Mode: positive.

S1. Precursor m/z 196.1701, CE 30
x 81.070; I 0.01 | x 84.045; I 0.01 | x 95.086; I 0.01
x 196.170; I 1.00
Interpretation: Ion formula C12H22NO+; adduct and structure open. Confidence 1.00. Observed at 11.1 min.
Peak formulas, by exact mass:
  81.070 = C6H9+ loss of C6H13NO
  84.045 = C4H6NO+ loss of C8H16
  95.086 = C7H11+ loss of C5H11NO
  196.170 = precursor

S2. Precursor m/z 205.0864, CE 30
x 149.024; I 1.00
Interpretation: Ion formula C12H13O3+; adduct and structure open. Confidence 0.95. Observed at 11.1 min.
Peak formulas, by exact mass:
  149.024 = C8H5O3+ loss of C4H8

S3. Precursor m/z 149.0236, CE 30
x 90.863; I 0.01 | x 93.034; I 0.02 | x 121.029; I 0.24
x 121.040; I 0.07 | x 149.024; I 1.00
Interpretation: Ion formula C8H5O3+; adduct and structure open. Confidence 1.00. Observed at 11.1 min.
Peak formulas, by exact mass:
  93.034 = C6H5O+ loss of C2O2
  121.029 = C7H5O2+ loss of CO
  149.024 = precursor

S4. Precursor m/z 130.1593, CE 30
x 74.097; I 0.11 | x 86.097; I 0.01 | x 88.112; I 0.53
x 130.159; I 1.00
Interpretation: Ion formula C8H20N+; adduct and structure open. Class: Organonitrogen compounds. Confidence 1.00. Observed at 11.1 min.
Peak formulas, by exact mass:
  74.097 = C4H12N+ loss of C4H8
  88.112 = C5H14N+ loss of C3H6
  130.159 = precursor

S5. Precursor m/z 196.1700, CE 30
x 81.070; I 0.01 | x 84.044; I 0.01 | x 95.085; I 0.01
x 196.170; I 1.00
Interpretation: Ion formula C12H22NO+; adduct and structure open. Confidence 1.00. Observed at 11.1 min.
Peak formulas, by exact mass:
  81.070 = C6H9+ loss of C6H13NO
  84.044 = C4H6NO+ loss of C8H16
  95.085 = C7H11+ loss of C5H11NO
  196.170 = precursor

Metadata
Sample origin: Arabidopsis thaliana
Instrument: Thermo Q Exactive HF hybrid Orbitrap
Material: plant tissue
Method: lipidomics, CSH C18, positive mode
Project: Arabidopsis Nit1 knockout metabolomics
